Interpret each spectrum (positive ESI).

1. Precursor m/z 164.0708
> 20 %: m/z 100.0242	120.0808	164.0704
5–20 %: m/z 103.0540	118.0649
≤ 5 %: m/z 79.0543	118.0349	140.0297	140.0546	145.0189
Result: Likely formula C9H9NO2 ([M+H]+, ion C9H10NO2+). Estimated probability 0.93. Observed at 186 s.
Annotated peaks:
- 79.0543 = C6H7+ (C3H3NO2 lost)
- 103.0540 = C8H7+ (CH3NO2 lost)
- 118.0649 = C8H8N+ (CH2O2 lost)
- 120.0808 = C8H10N+ (CO2 lost)
- 164.0704 = C9H10NO2+ precursor

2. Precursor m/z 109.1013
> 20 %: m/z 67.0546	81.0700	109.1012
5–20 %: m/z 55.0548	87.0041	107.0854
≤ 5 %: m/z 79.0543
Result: The ion is C8H13+. Estimated probability 1.00. Observed at 190 s.
Annotated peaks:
- 55.0548 = C4H7+ (C4H6 lost)
- 67.0546 = C5H7+ (C3H6 lost)
- 79.0543 = C6H7+ (C2H6 lost)
- 81.0700 = C6H9+ (C2H4 lost)
- 109.1012 = C8H13+ precursor

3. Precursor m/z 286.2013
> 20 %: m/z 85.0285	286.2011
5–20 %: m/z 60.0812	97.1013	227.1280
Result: The ion is C15H28NO4+. Class: Fatty Acyls. Estimated probability 1.00. Observed at 203 s.
Annotated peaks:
- 60.0812 = C3H10N+
- 85.0285 = C4H5O2+
- 97.1013 = C7H13+
- 227.1280 = C12H19O4+ (C3H9N lost)
- 286.2011 = C15H28NO4+ precursor

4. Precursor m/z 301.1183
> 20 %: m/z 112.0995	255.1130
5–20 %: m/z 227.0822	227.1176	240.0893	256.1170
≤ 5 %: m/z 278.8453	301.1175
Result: Likely formula C16H16N2O4 ([M+H]+, ion C16H17N2O4+). Estimated probability 0.72. Observed at 209 s.
Annotated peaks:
- 227.0822 = C13H11N2O2+ (C3H6O2 lost)
- 227.1176 = C14H15N2O+ (C2H2O3 lost)
- 255.1130 = C15H15N2O2+ (CH2O2 lost)
- 301.1175 = C16H17N2O4+ precursor

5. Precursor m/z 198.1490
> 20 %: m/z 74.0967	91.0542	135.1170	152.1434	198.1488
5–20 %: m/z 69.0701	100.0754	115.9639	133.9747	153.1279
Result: The ion is C11H20NO2+. Estimated probability 0.96. Observed at 211 s.
Annotated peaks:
- 69.0701 = C5H9+
- 74.0967 = C4H12N+
- 91.0542 = C7H7+
- 100.0754 = C5H10NO+ (C6H10O lost)
- 135.1170 = C10H15+ (CH5NO2 lost)
- 152.1434 = C10H18N+ (CH2O2 lost)
- 153.1279 = C10H17O+ (CH3NO lost)
- 198.1488 = C11H20NO2+ precursor

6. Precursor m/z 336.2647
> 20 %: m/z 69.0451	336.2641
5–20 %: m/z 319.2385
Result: Likely formula C19H33N3O2 ([M+H]+, ion C19H34N3O2+). Estimated probability 0.79. Observed at 224 s.
Annotated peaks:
- 69.0451 = C3H5N2+
- 319.2385 = C19H31N2O2+ (NH3 lost)
- 336.2641 = C19H34N3O2+ precursor
Structure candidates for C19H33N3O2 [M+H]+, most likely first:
- NC(=O)CCCCCCCCCCCCCCC(=O)n1ccnc1 (in silico) 0.12
- 11-amino-4-(1H-pyrrol-2-ylamino)pentadec-2-enoic acid, CCCCC(N)CCCCCCC(C=CC(=O)O)Nc1ccc[nH]1 0.04
- something else 0.84

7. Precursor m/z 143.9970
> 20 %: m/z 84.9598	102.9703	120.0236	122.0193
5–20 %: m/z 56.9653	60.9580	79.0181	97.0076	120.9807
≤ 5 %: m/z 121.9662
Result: Unassigned. Observed at 225 s.

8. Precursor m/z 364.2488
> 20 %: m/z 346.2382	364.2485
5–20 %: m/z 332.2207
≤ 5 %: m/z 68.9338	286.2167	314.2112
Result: Likely formula C21H33NO4 ([M+H]+, ion C21H34NO4+). Estimated probability 0.98. Observed at 247 s.
Annotated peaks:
- 286.2167 = C19H28NO+ (C2H6O3 lost)
- 314.2112 = C20H28NO2+ (CH6O2 lost)
- 346.2382 = C21H32NO3+ (H2O lost)
- 364.2485 = C21H34NO4+ precursor
Structure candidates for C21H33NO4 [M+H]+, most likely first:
- CCN1CC2CCC(OC)C34C2CC(C13)C1(O)CC(O)C2CC4C1C2O (in silico) 0.06
- COC1CC2(O)C3CC4C5(C)CCC(O)C4(C4CC1C(O)C42)C3N(C)C5 (in silico) 0.05
- something else 0.89

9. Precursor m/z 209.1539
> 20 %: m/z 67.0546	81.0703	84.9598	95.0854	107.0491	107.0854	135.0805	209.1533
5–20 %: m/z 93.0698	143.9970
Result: The ion is C13H21O2+. Estimated probability 0.99. Observed at 259 s.
Annotated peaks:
- 67.0546 = C5H7+
- 81.0703 = C6H9+
- 93.0698 = C7H9+
- 95.0854 = C7H11+
- 107.0491 = C7H7O+
- 107.0854 = C8H11+
- 135.0805 = C9H11O+ (C4H10O lost)
- 209.1533 = C13H21O2+ precursor

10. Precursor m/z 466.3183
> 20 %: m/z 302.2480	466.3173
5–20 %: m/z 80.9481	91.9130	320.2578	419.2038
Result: Not annotated. Observed at 266 s.

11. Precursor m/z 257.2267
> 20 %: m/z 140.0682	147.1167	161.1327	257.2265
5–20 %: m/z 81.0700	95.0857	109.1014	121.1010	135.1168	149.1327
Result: The ion is C19H29+. Estimated probability 1.00. Observed at 268 s.
Annotated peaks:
- 81.0700 = C6H9+
- 95.0857 = C7H11+
- 109.1014 = C8H13+
- 121.1010 = C9H13+
- 135.1168 = C10H15+
- 147.1167 = C11H15+
- 149.1327 = C11H17+
- 161.1327 = C12H17+ (C7H12 lost)
- 257.2265 = C19H29+ precursor
Structure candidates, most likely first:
- Androstane-3,17-diol, CC12CCC3C(CCC4CC(O)CCC43C)C1CCC2O as [M+H-2H2O]+ 0.16
- CC12CCCC1C1CC=C3CC(O)CCC3(C)C1CC2 as [M+H-H2O]+ 0.09
- CC12CCCC=C1CCC1C2CCC2(C)C(O)CCC12 as [M+H-H2O]+ 0.09
- something else 0.66

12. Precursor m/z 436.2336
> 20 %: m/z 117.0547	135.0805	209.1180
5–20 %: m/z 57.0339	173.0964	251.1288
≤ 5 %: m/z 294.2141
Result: Likely formula C23H30O7 ([M+NH4]+, ion C23H34NO7+). Estimated probability 1.00. Observed at 272 s.
Annotated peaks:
- 57.0339 = C3H5O+
- 117.0547 = C5H9O3+
- 135.0805 = C9H11O+
- 173.0964 = C12H13O+
- 209.1180 = C12H17O3+
Structure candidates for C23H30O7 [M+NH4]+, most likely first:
- CC(=O)OCC(O)COc1ccc(C(C)(C)c2ccc(OCC(O)CO)cc2)cc1 (in silico) 0.20
- CC(=O)OC(CO)COc1ccc(C(C)(C)c2ccc(OCC(O)CO)cc2)cc1 (in silico) 0.04
- something else 0.76

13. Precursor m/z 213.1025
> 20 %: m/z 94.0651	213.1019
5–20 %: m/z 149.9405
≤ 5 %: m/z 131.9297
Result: Best structure, with high confidence: 1,3-Diphenylurea, O=C(Nc1ccccc1)Nc1ccccc1 (C13H12N2O, [M+H]+). Class: Benzene and substituted derivatives. Estimated probability 1.00. Observed at 278 s.
Annotated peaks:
- 94.0651 = C6H8N+ from *Nc1ccccc1
- 213.1019 = C13H13N2O+ precursor
Structure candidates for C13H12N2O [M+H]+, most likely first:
- 1,3-Diphenylurea, O=C(Nc1ccccc1)Nc1ccccc1 1.00
- something else 0.00

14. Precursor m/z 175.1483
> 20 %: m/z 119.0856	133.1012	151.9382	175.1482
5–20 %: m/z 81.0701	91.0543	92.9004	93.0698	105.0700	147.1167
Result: The ion is C13H19+. Estimated probability 1.00. Observed at 281 s.
Annotated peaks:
- 81.0701 = C6H9+ (C7H10 lost)
- 91.0543 = C7H7+ (C6H12 lost)
- 93.0698 = C7H9+ (C6H10 lost)
- 105.0700 = C8H9+ (C5H10 lost)
- 119.0856 = C9H11+ (C4H8 lost)
- 133.1012 = C10H13+ (C3H6 lost)
- 147.1167 = C11H15+ (C2H4 lost)
- 175.1482 = C13H19+ precursor

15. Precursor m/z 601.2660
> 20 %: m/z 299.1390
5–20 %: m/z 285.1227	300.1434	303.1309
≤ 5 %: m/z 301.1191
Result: Likely formula C33H36N4O7 ([M+H]+, ion C33H37N4O7+). Estimated probability 0.93. Observed at 289 s.
Annotated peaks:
- 285.1227 = C16H17N2O3+
- 299.1390 = C17H19N2O3+
- 301.1191 = C16H17N2O4+

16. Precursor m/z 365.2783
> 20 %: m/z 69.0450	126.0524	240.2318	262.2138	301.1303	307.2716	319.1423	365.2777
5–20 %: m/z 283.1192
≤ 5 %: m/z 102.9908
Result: Lauramidopropyl betaine, CCCCCCCCCCCC(=O)NCCC[N+](C)(C)CC(=O)[O-] or a close isomer (C19H38N2O3, [M+Na]+). Estimated probability 0.90. Observed at 293 s.
Annotated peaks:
- 69.0450 = C3H5N2+
- 126.0524 = C4H9NNaO2+
- 240.2318 = C15H30NO+
- 262.2138 = C15H29NNaO+
- 307.2716 = C17H36N2NaO+ (C2H2O2 lost)
- 365.2777 = C19H38N2NaO3+ precursor
Structure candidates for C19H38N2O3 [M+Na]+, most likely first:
- Lauramidopropyl betaine, CCCCCCCCCCCC(=O)NCCC[N+](C)(C)CC(=O)[O-] 0.90
- something else 0.10

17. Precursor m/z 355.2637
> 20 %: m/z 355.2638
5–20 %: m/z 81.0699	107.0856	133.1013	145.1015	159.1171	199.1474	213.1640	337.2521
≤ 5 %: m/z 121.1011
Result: The ion is C24H35O2+. Estimated probability 0.98. Observed at 297 s.
Annotated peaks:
- 81.0699 = C6H9+
- 107.0856 = C8H11+
- 121.1011 = C9H13+
- 133.1013 = C10H13+
- 145.1015 = C11H13+
- 159.1171 = C12H15+
- 199.1474 = C15H19+
- 213.1640 = C16H21+
- 337.2521 = C24H33O+ (H2O lost)
- 355.2638 = C24H35O2+ precursor
Structure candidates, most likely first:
- Apocholic acid, CC(CCC(=O)O)C1CCC2=C3CCC4CC(O)CCC4(C)C3CC(O)C21C as [M+H-2H2O]+ 0.30
- 3a,7k-chenodeoxy-cholic-acid, CC(CCC(=O)O)C1CCC2C3C(=O)CC4CC(O)CCC4(C)C3CCC12C as [M+H-2H2O]+ 0.08
- CC1(C2CCC3C4CC=C5CC(O)CCC5(C)C4CCC32C)CCC(=O)O1 as [M+H-H2O]+ 0.03
- something else 0.59

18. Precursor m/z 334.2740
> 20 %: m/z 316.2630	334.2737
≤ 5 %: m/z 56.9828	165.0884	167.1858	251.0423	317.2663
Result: The ion is C21H36NO2+. Estimated probability 0.97. Observed at 309 s.
Annotated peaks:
- 316.2630 = C21H34NO+ (H2O lost)
- 334.2737 = C21H36NO2+ precursor
Structure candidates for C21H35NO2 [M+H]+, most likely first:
- Preubetain H, CC(O)CCCCCCCC1CC(O)C(Cc2ccccc2)N1C 0.07
- CC(O)C1CCC2C3CCC4N(C)C(=O)CCC4(C)C3CCC12C 0.05
- Preubetain I, CCC(O)CCCCCCC1CC(O)C(Cc2ccccc2)N1C 0.03
- something else 0.85

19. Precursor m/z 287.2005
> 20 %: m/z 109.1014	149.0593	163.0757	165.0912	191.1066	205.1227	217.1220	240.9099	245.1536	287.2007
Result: The ion is C19H27O2+. Estimated probability 0.99. Observed at 311 s.
Annotated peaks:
- 109.1014 = C8H13+
- 149.0593 = C9H9O2+
- 163.0757 = C10H11O2+
- 165.0912 = C10H13O2+
- 191.1066 = C12H15O2+ (C7H12 lost)
- 205.1227 = C13H17O2+ (C6H10 lost)
- 217.1220 = C14H17O2+ (C5H10 lost)
- 245.1536 = C16H21O2+ (C3H6 lost)
- 287.2007 = C19H27O2+ precursor

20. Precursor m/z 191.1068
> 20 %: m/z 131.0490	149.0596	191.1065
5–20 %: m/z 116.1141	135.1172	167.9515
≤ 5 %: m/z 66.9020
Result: The ion is C12H15O2+. Estimated probability 1.00. Observed at 312 s.
Annotated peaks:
- 131.0490 = C9H7O+ (C3H8O lost)
- 135.1172 = C10H15+ (C2O2 lost)
- 149.0596 = C9H9O2+ (C3H6 lost)
- 191.1065 = C12H15O2+ precursor
Structure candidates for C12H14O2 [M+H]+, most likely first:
- Propyl cinnamate, CCCOC(=O)C=Cc1ccccc1 0.45
- Isopropyl cinnamate, CC(C)OC(=O)C=Cc1ccccc1 0.20
- something else 0.35

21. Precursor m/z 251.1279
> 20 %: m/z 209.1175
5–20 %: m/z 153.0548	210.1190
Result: The ion is C14H19O4+. Estimated probability 1.00. Observed at 313 s.
Annotated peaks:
- 153.0548 = C8H9O3+ (C6H10O lost)
- 209.1175 = C12H17O3+ (C2H2O lost)
Structure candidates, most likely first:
- CCCCCc1oc(CCC(=O)O)c(C(=O)O)c1C as [M+H-H2O]+ 0.12
- (7-methoxy-2,2-dimethyl-3,4-dihydrochromen-6-yl) acetate, COc1cc2c(cc1OC(C)=O)CCC(C)(C)O2 as [M+H]+ 0.10
- something else 0.78

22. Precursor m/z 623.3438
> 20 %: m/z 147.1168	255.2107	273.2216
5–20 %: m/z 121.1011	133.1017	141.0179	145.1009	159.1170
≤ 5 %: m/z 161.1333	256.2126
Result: Likely formula C33H50O11 ([M+H]+, ion C33H51O11+). Estimated probability 0.92. Observed at 324 s.
Annotated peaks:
- 121.1011 = C9H13+
- 133.1017 = C10H13+
- 141.0179 = C6H5O4+
- 145.1009 = C11H13+
- 147.1168 = C11H15+
- 159.1170 = C12H15+
- 161.1333 = C12H17+
- 255.2107 = C19H27+
- 273.2216 = C19H29O+
Structure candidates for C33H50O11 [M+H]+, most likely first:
- CC1C2C(CC3C4CCC5CC(OC6OC(C(=O)O)C(O)C(O)C6O)CCC5(C)C4CCC32C)OC12CCC(C(=O)O)CO2 (in silico) 0.14
- something else 0.86

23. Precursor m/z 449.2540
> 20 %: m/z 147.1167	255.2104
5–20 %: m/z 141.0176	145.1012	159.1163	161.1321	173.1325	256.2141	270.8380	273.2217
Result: The ion is C25H37O7+. Class: Steroids and steroid derivatives. Estimated probability 0.99. Observed at 326 s.
Annotated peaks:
- 141.0176 = C6H5O4+
- 145.1012 = C11H13+
- 147.1167 = C11H15+
- 159.1163 = C12H15+
- 161.1321 = C12H17+
- 173.1325 = C13H17+
- 255.2104 = C19H27+
- 273.2217 = C19H29O+
Structure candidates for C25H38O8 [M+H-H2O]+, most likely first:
- Androsterone glucuronide, CC12CCC3C(CCC4CC(OC5OC(C(=O)O)C(O)C(O)C5O)CCC43C)C1CCC2=O 0.30
- 5alpha-dihydrotestosterone 17-O-(beta-glucuronate), CC12CCC(=O)CC1CCC1C2CCC2(C)C(OC3OC(C(=O)O)C(O)C(O)C3O)CCC12 0.12
- something else 0.58

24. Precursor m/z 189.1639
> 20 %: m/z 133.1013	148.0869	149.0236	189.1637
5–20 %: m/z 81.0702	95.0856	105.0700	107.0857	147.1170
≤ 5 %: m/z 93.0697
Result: The ion is C14H21+. Estimated probability 1.00. Observed at 331 s.
Annotated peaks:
- 81.0702 = C6H9+
- 93.0697 = C7H9+ (C7H12 lost)
- 95.0856 = C7H11+ (C7H10 lost)
- 105.0700 = C8H9+ (C6H12 lost)
- 107.0857 = C8H11+ (C6H10 lost)
- 133.1013 = C10H13+ (C4H8 lost)
- 147.1170 = C11H15+ (C3H6 lost)
- 189.1637 = C14H21+ precursor

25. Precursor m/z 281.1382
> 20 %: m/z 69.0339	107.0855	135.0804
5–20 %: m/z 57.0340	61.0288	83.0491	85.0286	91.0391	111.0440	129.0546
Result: The ion is C15H21O5+. Estimated probability 1.00. Observed at 333 s.
Annotated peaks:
- 57.0340 = C3H5O+
- 61.0288 = C2H5O2+
- 69.0339 = C4H5O+
- 83.0491 = C5H7O+
- 85.0286 = C4H5O2+
- 91.0391 = C3H7O3+
- 107.0855 = C8H11+
- 111.0440 = C6H7O2+
- 129.0546 = C6H9O3+
- 135.0804 = C9H11O+
Structure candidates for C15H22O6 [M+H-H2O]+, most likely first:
- Cc1ccc(C2OC(CO)C(O)C(C(O)CO)O2)cc1C 0.27
- Cc1ccc(C2OCC(O)C(C(O)C(O)CO)O2)cc1C 0.09
- Cc1ccc(C2OCC(O)C(C(O)C(O)CO)O2)c(C)c1 0.07
- something else 0.57

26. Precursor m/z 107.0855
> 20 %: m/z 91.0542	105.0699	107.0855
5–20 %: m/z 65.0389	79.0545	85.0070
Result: The ion is C8H11+. Estimated probability 1.00. Observed at 333 s.
Annotated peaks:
- 65.0389 = C5H5+ (C3H6 lost)
- 79.0545 = C6H7+ (C2H4 lost)
- 91.0542 = C7H7+ (CH4 lost)
- 107.0855 = C8H11+ precursor

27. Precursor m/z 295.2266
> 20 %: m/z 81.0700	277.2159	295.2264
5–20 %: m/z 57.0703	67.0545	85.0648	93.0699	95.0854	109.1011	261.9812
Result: The ion is C18H31O3+. Estimated probability 1.00. Observed at 345 s.
Annotated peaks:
- 57.0703 = C4H9+
- 67.0545 = C5H7+
- 81.0700 = C6H9+
- 85.0648 = C5H9O+
- 93.0699 = C7H9+
- 95.0854 = C7H11+
- 109.1011 = C8H13+
- 277.2159 = C18H29O2+ (H2O lost)
- 295.2264 = C18H31O3+ precursor

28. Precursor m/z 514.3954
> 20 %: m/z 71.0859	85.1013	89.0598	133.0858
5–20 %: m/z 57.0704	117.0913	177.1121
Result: Likely formula C25H52O9 ([M+NH4]+, ion C25H56NO9+). Class: Organooxygen compounds. Estimated probability 0.96. Observed at 354 s.
Annotated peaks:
- 57.0704 = C4H9+
- 71.0859 = C5H11+
- 85.1013 = C6H13+
- 89.0598 = C4H9O2+
- 117.0913 = C6H13O2+
- 133.0858 = C6H13O3+
- 177.1121 = C8H17O4+
Structure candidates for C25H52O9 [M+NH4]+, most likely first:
- CCCCCCCCCOCCOCCOCCOCCOCCOCCOCCOCCO 0.46
- CC(C)CCCCCCOCCOCCOCCOCCOCCOCCOCCOCCO (in silico) 0.03
- something else 0.51

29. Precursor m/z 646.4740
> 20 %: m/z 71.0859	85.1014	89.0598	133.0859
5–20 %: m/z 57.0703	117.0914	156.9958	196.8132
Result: Likely formula C31H64O12 ([M+NH4]+, ion C31H68NO12+). Class: Organooxygen compounds. Estimated probability 0.92. Observed at 355 s.
Annotated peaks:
- 57.0703 = C4H9+
- 71.0859 = C5H11+
- 85.1014 = C6H13+
- 89.0598 = C4H9O2+
- 117.0914 = C6H13O2+
- 133.0859 = C6H13O3+
Structure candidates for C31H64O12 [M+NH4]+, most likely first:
- CCCCCCCCCOCCOCCOCCOCCOCCOCCOCCOCCOCCOCCOCCO 0.46
- something else 0.54

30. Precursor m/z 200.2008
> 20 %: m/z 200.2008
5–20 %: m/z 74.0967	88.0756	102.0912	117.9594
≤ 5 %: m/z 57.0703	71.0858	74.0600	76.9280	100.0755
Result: Likely formula C12H25NO ([M+H]+, ion C12H26NO+). Estimated probability 0.99. Observed at 359 s.
Annotated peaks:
- 57.0703 = C4H9+
- 71.0858 = C5H11+
- 74.0600 = C3H8NO+
- 74.0967 = C4H12N+
- 88.0756 = C4H10NO+
- 100.0755 = C5H10NO+
- 102.0912 = C5H12NO+ (C7H14 lost)
- 200.2008 = C12H26NO+ precursor
Structure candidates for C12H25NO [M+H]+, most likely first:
- N,N-diethyloctanamide, CCCCCCCC(=O)N(CC)CC 0.09
- Dodecanamide, CCCCCCCCCCCC(N)=O 0.07
- something else 0.84

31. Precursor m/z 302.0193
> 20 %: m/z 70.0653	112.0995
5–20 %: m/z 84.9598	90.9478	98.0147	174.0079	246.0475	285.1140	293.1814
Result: Not annotated. Observed at 359 s.

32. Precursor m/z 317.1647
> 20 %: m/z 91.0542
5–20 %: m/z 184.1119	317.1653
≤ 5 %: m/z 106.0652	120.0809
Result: Likely formula C21H20N2O ([M+H]+, ion C21H21N2O+). Estimated probability 0.97. Observed at 367 s.
Annotated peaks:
- 91.0542 = C7H7+
- 106.0652 = C7H8N+
- 120.0809 = C8H10N+
- 184.1119 = C13H14N+
- 317.1653 = C21H21N2O+ precursor
Structure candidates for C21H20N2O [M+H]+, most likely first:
- N,N-dibenzyl-N'-phenylurea, O=C(Nc1ccccc1)N(Cc1ccccc1)Cc1ccccc1 0.48
- O=C(NCc1ccccc1)N(Cc1ccccc1)c1ccccc1 0.03
- something else 0.49

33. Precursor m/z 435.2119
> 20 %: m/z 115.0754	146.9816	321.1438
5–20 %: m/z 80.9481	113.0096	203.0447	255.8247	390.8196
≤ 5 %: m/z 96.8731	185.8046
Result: Likely formula C18H37O8P ([M+Na]+, ion C18H37NaO8P+). Estimated probability 0.96. Observed at 373 s.
Annotated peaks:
- 115.0754 = C6H11O2+
- 146.9816 = C2H5NaO4P+
- 203.0447 = C6H13NaO4P+
- 321.1438 = C12H27NaO6P+
Structure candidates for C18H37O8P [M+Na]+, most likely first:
- bis(2-butoxyethyl) 2-(4-oxobutoxy)ethyl phosphate, CCCCOCCOP(=O)(OCCOCCCC)OCCOCCCC=O 0.11
- CCCCOCCOP(=O)(OCCOCCCC)OCCOC(=O)CCC (in silico) 0.08
- CCCCOCCOP(=O)(OCCOCCCC)OCCOC(=O)C(C)C (in silico) 0.03
- something else 0.78

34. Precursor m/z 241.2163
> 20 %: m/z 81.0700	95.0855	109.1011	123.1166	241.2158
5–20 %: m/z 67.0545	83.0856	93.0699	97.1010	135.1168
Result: The ion is C15H29O2+. Estimated probability 0.99. Observed at 375 s.
Annotated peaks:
- 67.0545 = C5H7+
- 81.0700 = C6H9+
- 83.0856 = C6H11+
- 93.0699 = C7H9+
- 95.0855 = C7H11+
- 97.1010 = C7H13+
- 109.1011 = C8H13+
- 123.1166 = C9H15+
- 241.2158 = C15H29O2+ precursor

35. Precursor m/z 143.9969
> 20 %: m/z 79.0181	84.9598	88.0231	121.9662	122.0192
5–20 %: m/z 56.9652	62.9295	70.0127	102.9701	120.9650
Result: Unassigned. Observed at 377 s.

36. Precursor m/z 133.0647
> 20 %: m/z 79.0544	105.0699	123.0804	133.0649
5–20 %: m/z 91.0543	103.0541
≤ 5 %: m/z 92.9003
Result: The ion is C9H9O+. Estimated probability 1.00. Observed at 380 s.
Annotated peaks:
- 79.0544 = C6H7+ (C3H2O lost)
- 91.0543 = C7H7+ (C2H2O lost)
- 103.0541 = C8H7+ (CH2O lost)
- 105.0699 = C8H9+ (CO lost)
- 133.0649 = C9H9O+ precursor

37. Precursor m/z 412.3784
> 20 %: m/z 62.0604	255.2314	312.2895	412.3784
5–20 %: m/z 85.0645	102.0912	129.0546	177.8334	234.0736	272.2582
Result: Likely formula C25H49NO3 ([M+H]+, ion C25H50NO3+). Class: Fatty Acyls. Estimated probability 0.86. Observed at 386 s.
Annotated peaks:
- 62.0604 = C2H8NO+
- 85.0645 = C5H9O+
- 102.0912 = C5H12NO+
- 129.0546 = C6H9O3+
- 255.2314 = C16H31O2+
- 272.2582 = C16H34NO2+
- 312.2895 = C19H38NO2+
- 412.3784 = C25H50NO3+ precursor
Structure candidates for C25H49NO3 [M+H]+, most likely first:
- CCCCCCCCCCCCCC(=O)OCCN1C(C)(C)CC(O)CC1(C)C (in silico) 0.18
- something else 0.82

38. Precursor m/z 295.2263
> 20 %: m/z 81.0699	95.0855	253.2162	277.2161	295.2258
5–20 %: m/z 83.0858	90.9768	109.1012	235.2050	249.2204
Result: The ion is C18H31O3+. Estimated probability 0.98. Observed at 395 s.
Annotated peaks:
- 81.0699 = C6H9+
- 83.0858 = C6H11+
- 95.0855 = C7H11+
- 109.1012 = C8H13+
- 235.2050 = C16H27O+ (C2H4O2 lost)
- 249.2204 = C17H29O+ (CH2O2 lost)
- 253.2162 = C16H29O2+ (C2H2O lost)
- 277.2161 = C18H29O2+ (H2O lost)
- 295.2258 = C18H31O3+ precursor

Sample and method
Sample origin: Homo sapiens
Mass spectrometer: Q Exactive
Method: C18 positive mode Q Exactive
Extract: methanol-water (4:1)
Clinical group: sleep deprivation
Sampling clock time: 23:15
Time: Visit1
Material: blood plasma
Project: ONR Primary - Human-Plasma
